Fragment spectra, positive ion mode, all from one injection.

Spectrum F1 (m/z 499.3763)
67.0549,10 = C5H7+
69.0706,31 = C5H9+
79.0548,11 = C6H7+
81.0703,72 = C6H9+
83.0862,16 = C6H11+
93.0706,39 = C7H9+
95.0859,100 = C7H11+
97.1019,12
105.0706,37 = C8H9+
107.0857,66 = C8H11+
109.1014,131 = C8H13+
119.0857,56 = C9H11+
121.1013,47
123.1173,34 = C9H15+
133.1012,51
135.1163,69
137.1325,11 = C10H17+
145.1019,16 = C11H13+
147.1166,53
149.1333,34 = C11H17+
159.1172,25 = C12H15+
161.1336,32 = C12H17+
165.0916,16
171.1167,15
173.1327,27 = C13H17+
175.1481,61 = C13H19+
187.1482,12 = C14H19+
189.1283,16
189.1636,53 = C14H21+
191.1805,29 = C14H23+
203.1794,96 = C15H23+
213.1649,11
217.1598,27
439.3585,13 = C30H47O2+ loss of C2H4O2
481.3688,28
499.3783,1000 = precursor
Annotation?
[M+H]+ of C32H50O4. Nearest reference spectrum 2a-Acetoxy-3,22-stictandione, CC(=O)OC1CC2(C)C(CCC3(C)C2CCC2C4(C)CCC(C)(C)C(=O)C4CCC23C)C(C)(C)C1=O; the fit is partial, so an isomer is as likely. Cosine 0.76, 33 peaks. Eluted at 7.1 min.

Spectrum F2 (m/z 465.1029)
57.0340,37 = C3H5O+
64.9859,143
71.0497,311 = C4H7O+
85.0288,366 = C4H5O2+
303.0491,108
319.0447,1000 = C15H11O8+
320.0478,99
446.2623,193
447.2617,32
Best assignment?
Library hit: Myricitrin; C21H20O12; [M+H]+; CC1OC(Oc2c(-c3cc(O)c(O)c(O)c3)oc3cc(O)cc(O)c3c2=O)C(O)C(O)C1O. Isomers are not excluded. Class: Phenylpropanoids and polyketides > Flavonoids. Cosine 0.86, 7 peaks. Eluted at 1.9 min.

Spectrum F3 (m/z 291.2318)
57.0704,71 = C4H9+
67.0547,161 = C5H7+
69.0704,160 = C5H9+
79.0547,178 = C6H7+
81.0703,1000 = C6H9+
83.0859,133 = C6H11+
85.0650,112
93.0703,514 = C7H9+
95.0858,772 = C7H11+
105.0701,219 = C8H9+
107.0858,843 = C8H11+
109.0652,65
109.1012,439 = C8H13+
119.0855,345 = C9H11+
121.1013,453
123.1170,211 = C9H15+
131.0856,187 = C10H11+
133.1011,335
135.1169,410
137.0961,82
143.0854,126 = C11H11+
145.1007,313 = C11H13+
147.1168,398
149.1324,936 = C11H17+
157.1014,156 = C12H13+
159.1167,271 = C12H15+
161.1326,209 = C12H17+
171.1169,74
173.1325,342 = C13H17+
185.1325,160
199.1477,334
213.1638,135 = C16H21+ loss of C3H10O2
215.1791,166 = C16H23+ loss of C3H8O2
229.1952,172
255.2106,460 = C19H27+ loss of 2 H2O
273.2203,66
Identity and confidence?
[M+H]+ of Androsterone (C19H30O2); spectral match. CC12CCC3C(CCC4CC(O)CCC43C)C1CCC2=O The isomer Dihydrotestosterone (CC12CCC3C(CCC4CC(=O)CCC43C)C1CCC2O) fits about as well. Compound class: Steroids and steroid derivatives. Eluted at 5.9 min.

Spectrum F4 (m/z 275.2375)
67.0550,85
69.0706,142
81.0705,470 = C6H9+
83.0862,108
91.0548,107 = C7H7+
93.0705,152 = C7H9+
95.0861,624 = C7H11+
97.1018,81 = C7H13+
105.0704,221 = C8H9+
107.0860,338 = C8H11+
109.1016,411 = C8H13+
111.1174,66
119.0860,291 = C9H11+
121.1016,245
123.1172,297 = C9H15+
125.0965,169
131.0857,79 = C10H11+
133.1015,266
135.1171,210
137.1328,191 = C10H17+
145.1014,172 = C11H13+
147.1171,193
149.1328,301 = C11H17+
159.1172,121 = C12H15+
161.1328,284 = C12H17+
163.1484,235 = C12H19+
173.1329,128 = C13H17+
175.1485,208 = C13H19+
187.1485,213 = C14H19+ loss of C5H12O
201.1642,244 = C15H21+ loss of C4H10O
215.1799,92 = C16H23+ loss of C3H8O
217.1950,68
229.1956,93 = C17H25+ loss of C2H6O
257.2268,1000 = C19H29+ loss of H2O
258.2303,83
275.2372,239 = precursor
Best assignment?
Putatively 14-(hydroxymethyl)-5,9-dimethyltetracyclo[11.2.1.0,.0,]hexadecan-5-ol (C19H32O2, [M+H-H2O]+): CC1(O)CCCC2(C)C1CCC13CC(CO)C(CCC12)C3. Belongs to Prenol lipids. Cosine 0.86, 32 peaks. Eluted at 7.4 min.

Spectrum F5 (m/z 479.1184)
57.0341,41 = C3H5O+
71.0497,340 = C4H7O+
85.0288,330 = C4H5O2+
129.0546,36 = C6H9O3+
317.0670,109
318.0369,270 = C15H10O8+•
333.0603,1000 = C16H13O8+
334.0633,108
375.0708,32
Annotation?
Mearnsitrin, C22H22O12, [M+H]+, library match (level 2). SMILES COc1c(O)cc(-c2oc3cc(O)cc(O)c3c(=O)c2OC2OC(C)C(O)C(O)C2O)cc1O The isomer Purifolinin (COc1cc(O)c2c(=O)c(OC3OC(C)C(O)C(O)C3O)c(-c3ccc(O)c(O)c3)oc2c1O) fits about as well. Class: Flavonoids. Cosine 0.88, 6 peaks. Eluted at 2.2 min.

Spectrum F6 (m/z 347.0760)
63.8834,23
114.0914,103
137.0232,14 = C7H5O3+
139.0388,112 = C7H7O3+
153.0180,124 = C7H5O4+
153.0544,173 = C8H9O3+ (*c1cc(OC)c(O)c(OC)c1)
154.0621,23
165.0181,88 = C8H5O4+
178.0266,20
181.0493,56 = C9H9O4+
183.0282,22
207.0646,32 = C11H11O4+
231.0647,18 = C13H11O4+
241.0497,11
258.0521,68 = C14H10O5+•
259.0596,68 = C14H11O5+ loss of C3H4O3
269.0441,38 = C15H9O5+ loss of C2H6O3
283.0227,19
284.0312,13
285.0390,26 = C15H9O6+ loss of C2H6O2
286.0469,205 = C15H10O6+•
287.0544,362
288.0572,24
291.0858,109 = C15H15O6+ loss of C2O2
297.0396,11 = C16H9O6+ loss of CH6O2
300.0269,12
302.0414,12
303.0497,31 = C15H11O7+ loss of C2H4O
314.0416,58 = C16H10O7+•
315.0493,126
316.0565,16
318.0730,32
331.0442,106
332.0522,134 = C16H12O8+•
347.0757,1000 = precursor
Identity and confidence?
Neutral formula C17H14O8 ([M+H]+); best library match Syringetin, SMILES COc1cc(-c2oc3cc(O)cc(O)c3c(=O)c2O)cc(OC)c1O. Compound class: Flavonoids. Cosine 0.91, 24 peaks. Eluted at 2.5 min.

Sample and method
Species: Euphorbiaceae
Mass spectrometer: Q-Exactive Plus
Preparation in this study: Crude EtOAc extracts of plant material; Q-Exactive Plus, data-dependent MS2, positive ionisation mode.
Material: plant crude extract
Method: Q-Exactive Plus, ddMS2, positive mode
Setting: New Caledonia
Extract: ethyl acetate
Title: New Caledonian Euphorbiaceae part1
Tags: euphorbiaceae, new-caledonia
Repository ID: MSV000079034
